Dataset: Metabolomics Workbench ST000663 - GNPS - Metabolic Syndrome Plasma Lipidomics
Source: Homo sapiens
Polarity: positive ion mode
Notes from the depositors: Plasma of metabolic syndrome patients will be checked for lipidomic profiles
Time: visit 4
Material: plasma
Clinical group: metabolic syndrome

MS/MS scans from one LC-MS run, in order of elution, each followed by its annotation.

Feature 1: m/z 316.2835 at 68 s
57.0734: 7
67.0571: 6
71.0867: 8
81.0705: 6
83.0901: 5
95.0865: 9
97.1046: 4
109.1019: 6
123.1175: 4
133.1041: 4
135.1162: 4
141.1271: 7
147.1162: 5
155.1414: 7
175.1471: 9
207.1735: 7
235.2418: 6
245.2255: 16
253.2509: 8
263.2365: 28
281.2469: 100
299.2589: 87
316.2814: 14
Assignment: C18H38NO3+; most likely C18H34O3 as [M+NH4]+. No structure assigned. Likely class: Fatty Acyls. Confidence 0.98.
Fragment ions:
- m/z 316.2814 precursor
- m/z 299.2589 C18H35O3+ (loss of NH3)
- m/z 281.2469 C18H33O2+ (loss of H2O + NH3)
- m/z 263.2365 C18H31O+ (loss of 2 H2O + NH3)
- m/z 253.2509 C17H33O+ (loss of CH5NO2)
- m/z 245.2255 C18H29+ (loss of H9NO3)
- m/z 235.2418 C17H31+ (loss of CH7NO3)
- m/z 147.1162 C11H15+
- m/z 141.1271 C9H17O+
- m/z 135.1162 C10H15+
- m/z 123.1175 C9H15+
- m/z 109.1019 C8H13+
- m/z 95.0865 C7H11+
- m/z 81.0705 C6H9+
Structure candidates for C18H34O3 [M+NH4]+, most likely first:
- 0.19 10-Oxooctadecanoic acid, CCCCCCCCC(=O)CCCCCCCCC(=O)O
- 0.13 FA 18:1+1O, CCCCCCCCC1OC1CCCCCCCC(=O)O
- 0.10 9-Oxooctadecanoic acid, CCCCCCCCCC(=O)CCCCCCCC(=O)O
- 0.03 8-oxo-octadecanoic acid, CCCCCCCCCCC(=O)CCCCCCC(=O)O
- 0.03 12-Oxooctadecanoic acid, CCCCCCC(=O)CCCCCCCCCCC(=O)O
- 0.52 none of these

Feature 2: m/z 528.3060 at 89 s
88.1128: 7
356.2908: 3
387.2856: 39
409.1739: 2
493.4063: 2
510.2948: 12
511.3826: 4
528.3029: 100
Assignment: [M+H]+ of LPE 22:5, C27H46NO7P (rule-based lipid annotation).
Fragment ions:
- m/z 528.3029 precursor
- m/z 510.2948 C27H45NO6P+ (loss of H2O)
- m/z 88.1128 C5H14N+

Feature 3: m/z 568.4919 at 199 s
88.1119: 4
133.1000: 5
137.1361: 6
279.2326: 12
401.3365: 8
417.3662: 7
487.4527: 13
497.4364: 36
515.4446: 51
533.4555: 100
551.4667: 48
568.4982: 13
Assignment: Ion formula C34H66NO5+; adduct and structure open. Confidence 0.97.
Fragment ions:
- m/z 568.4982 precursor
- m/z 551.4667 C34H63O5+ (loss of NH3)
- m/z 533.4555 C34H61O4+ (loss of H2O + NH3)
- m/z 515.4446 C34H59O3+ (loss of 2 H2O + NH3)
- m/z 497.4364 C34H57O2+ (loss of H9NO3)
- m/z 487.4527 C33H59O2+ (loss of CH7NO3)
- m/z 279.2326 C18H31O2+
- m/z 133.1000 C10H13+

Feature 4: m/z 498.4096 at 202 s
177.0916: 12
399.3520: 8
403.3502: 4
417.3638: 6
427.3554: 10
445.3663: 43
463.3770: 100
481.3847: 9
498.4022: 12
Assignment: C29H56NO5+; most likely C29H52O5 as [M+NH4]+. No structure assigned. Confidence 0.96.
Fragment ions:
- m/z 481.3847 C29H53O5+ (loss of NH3)
- m/z 463.3770 C29H51O4+ (loss of H2O + NH3)
- m/z 445.3663 C29H49O3+ (loss of 2 H2O + NH3)
- m/z 427.3554 C29H47O2+ (loss of H9NO3)
- m/z 177.0916 C11H13O2+

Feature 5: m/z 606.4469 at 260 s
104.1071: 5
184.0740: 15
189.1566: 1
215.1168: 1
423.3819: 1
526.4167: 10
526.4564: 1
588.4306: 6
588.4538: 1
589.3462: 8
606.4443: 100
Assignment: Lipid: LPC 24:1 (C32H64NO7P, [M+H]+).
Fragment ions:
- m/z 606.4443 precursor
- m/z 423.3819 C27H51O3+
- m/z 184.0740 C5H15NO4P+
- m/z 104.1071 C5H14NO+

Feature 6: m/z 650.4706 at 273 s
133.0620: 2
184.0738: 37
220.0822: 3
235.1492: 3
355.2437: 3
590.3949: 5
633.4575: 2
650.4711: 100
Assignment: [M+H]+ of PC 26:0, C34H68NO8P (rule-based lipid annotation).
Fragment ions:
- m/z 650.4711 precursor
- m/z 355.2437 C27H31+
- m/z 235.1492 C18H19+
- m/z 184.0738 C5H15NO4P+

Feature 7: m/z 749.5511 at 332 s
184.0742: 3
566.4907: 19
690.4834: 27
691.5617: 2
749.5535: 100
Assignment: C41H79N2NaO6P+; most likely C41H79N2O6P as [M+Na]+. No structure assigned. Likely class: Sphingolipids. Confidence 0.99.
Fragment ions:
- m/z 749.5535 precursor
- m/z 690.4834 C38H70NNaO6P+ (loss of C3H9N)

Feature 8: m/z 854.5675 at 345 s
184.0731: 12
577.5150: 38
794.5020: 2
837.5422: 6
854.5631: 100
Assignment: The ion is best explained as C43H85NO13P+.
Fragment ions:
- m/z 837.5422 C43H82O13P+ (loss of NH3)
- m/z 577.5150 C37H69O4+
- m/z 184.0731 C5H15NO4P+

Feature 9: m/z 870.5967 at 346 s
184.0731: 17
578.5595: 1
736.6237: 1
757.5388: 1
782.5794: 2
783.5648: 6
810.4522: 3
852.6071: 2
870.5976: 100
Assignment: Ion formula probably C51H85NO8P+. Confidence 0.81.
Fragment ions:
- m/z 870.5976 precursor
- m/z 783.5648 C48H80O6P+ (loss of C3H5NO2)
- m/z 782.5794 C48H81NO5P+ (loss of C3H4O3)
- m/z 736.6237 C48H82NO4+
- m/z 184.0731 C5H15NO4P+

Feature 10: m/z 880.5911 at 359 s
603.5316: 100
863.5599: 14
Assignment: C45H87NO13P+; most likely C45H83O13P as [M+NH4]+. No structure assigned. Likely class: Glycerophospholipids. Confidence 1.00.
Fragment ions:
- m/z 863.5599 C45H84O13P+ (loss of NH3)
- m/z 603.5316 C39H71O4+

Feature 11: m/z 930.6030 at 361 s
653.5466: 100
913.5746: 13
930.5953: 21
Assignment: Lipid: PI 40:5 (C49H85O13P, [M+NH4]+).
Fragment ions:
- m/z 930.5953 precursor
- m/z 913.5746 C49H86O13P+ (loss of NH3)

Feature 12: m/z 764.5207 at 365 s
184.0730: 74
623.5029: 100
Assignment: Ion formula C43H75NO8P+; adduct and structure open. Likely class: Glycerophospholipids. Confidence 0.99.
Fragment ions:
- m/z 623.5029 C41H67O4+
- m/z 184.0730 C5H15NO4P+

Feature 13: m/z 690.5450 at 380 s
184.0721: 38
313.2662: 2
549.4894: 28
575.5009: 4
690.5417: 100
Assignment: [M+H]+ of PC O-30:1, C38H76NO7P. Confidence 0.94.
Fragment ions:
- m/z 690.5417 precursor
- m/z 575.5009 C37H67O4+
- m/z 549.4894 C35H65O4+
- m/z 184.0721 C5H15NO4P+

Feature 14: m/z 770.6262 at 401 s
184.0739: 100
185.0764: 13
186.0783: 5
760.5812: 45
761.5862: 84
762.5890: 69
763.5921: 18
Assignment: Unassigned.

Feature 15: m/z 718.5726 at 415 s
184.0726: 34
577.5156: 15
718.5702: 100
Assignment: [M+H]+ of PC O-32:1, C40H80NO7P (rule-based lipid annotation). Only the total of carbons and double bonds is known.
Fragment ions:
- m/z 718.5702 precursor
- m/z 577.5156 C37H69O4+
- m/z 184.0726 C5H15NO4P+

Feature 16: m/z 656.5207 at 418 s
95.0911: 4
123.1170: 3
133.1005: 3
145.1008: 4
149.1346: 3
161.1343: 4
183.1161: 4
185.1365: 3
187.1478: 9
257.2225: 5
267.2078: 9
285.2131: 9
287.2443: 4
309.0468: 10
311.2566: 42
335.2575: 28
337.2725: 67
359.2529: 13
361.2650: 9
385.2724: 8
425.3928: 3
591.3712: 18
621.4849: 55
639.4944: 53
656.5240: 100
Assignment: Fragments are those of a diacylglycerol. Mass fits DG 38:7, C41H66O5, as [M+NH4]+.
Fragment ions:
- m/z 656.5240 precursor
- m/z 639.4944 C41H67O5+ (loss of NH3)
- m/z 621.4849 C41H65O4+ (loss of H2O + NH3)
- m/z 385.2724 C25H37O3+
- m/z 337.2725 C21H37O3+
- m/z 335.2575 C21H35O3+
- m/z 311.2566 C19H35O3+
- m/z 187.1478 C14H19+
- m/z 183.1161 C14H15+
- m/z 145.1008 C11H13+
- m/z 133.1005 C10H13+
- m/z 123.1170 C9H15+

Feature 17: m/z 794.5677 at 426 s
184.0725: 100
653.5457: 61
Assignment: Ion formula C45H81NO8P+; adduct and structure open. Likely class: Glycerophospholipids. Confidence 0.92.
Fragment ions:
- m/z 184.0725 C5H15NO4P+

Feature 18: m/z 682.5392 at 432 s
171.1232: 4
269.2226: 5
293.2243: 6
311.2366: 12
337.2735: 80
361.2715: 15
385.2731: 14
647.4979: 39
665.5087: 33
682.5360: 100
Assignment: Ion formula probably C43H72NO5+.
Fragment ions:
- m/z 682.5360 precursor
- m/z 665.5087 C43H69O5+ (loss of NH3)
- m/z 647.4979 C43H67O4+ (loss of H2O + NH3)
- m/z 385.2731 C25H37O3+
- m/z 361.2715 C23H37O3+
- m/z 337.2735 C21H37O3+
- m/z 311.2366 C22H31O+
- m/z 293.2243 C22H29+

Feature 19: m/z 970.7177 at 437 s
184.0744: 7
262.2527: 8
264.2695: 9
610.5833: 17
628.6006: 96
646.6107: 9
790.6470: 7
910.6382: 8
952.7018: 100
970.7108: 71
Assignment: C54H100NO13+; most likely C54H99NO13 as [M+H]+. No structure assigned. Likely class: Sphingolipids. Confidence 0.98.
Fragment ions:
- m/z 970.7108 precursor
- m/z 952.7018 C54H98NO12+ (loss of H2O)
- m/z 646.6107 C42H80NO3+
- m/z 628.6006 C42H78NO2+
- m/z 264.2695 C18H34N+
- m/z 262.2527 C18H32N+
- m/z 184.0744 C12H10NO+

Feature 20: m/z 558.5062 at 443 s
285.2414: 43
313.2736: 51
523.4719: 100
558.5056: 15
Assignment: Lipid: DG 14:0_16:0 (C33H64O5, [M+NH4]+).
Fragment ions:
- m/z 558.5056 precursor
- m/z 523.4719 C33H63O4+ (loss of H2O + NH3)
- m/z 313.2736 C19H37O3+
- m/z 285.2414 C17H33O3+

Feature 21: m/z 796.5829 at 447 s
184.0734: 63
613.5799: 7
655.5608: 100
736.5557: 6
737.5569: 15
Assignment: Ion formula C45H83NO8P+; adduct and structure open. Likely class: Glycerophospholipids. Confidence 1.00.
Fragment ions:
- m/z 184.0734 C5H15NO4P+

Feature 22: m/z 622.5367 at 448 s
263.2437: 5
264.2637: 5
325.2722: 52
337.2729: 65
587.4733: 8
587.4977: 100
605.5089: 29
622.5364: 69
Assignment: diacylglycerol; DG 17:1_18:2; C38H68O5; [M+NH4]+. Chain lengths come from the fragments; sn-positions and double-bond positions are open.
Fragment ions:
- m/z 622.5364 precursor
- m/z 605.5089 C38H69O5+ (loss of NH3)
- m/z 337.2729 C21H37O3+
- m/z 325.2722 C20H37O3+
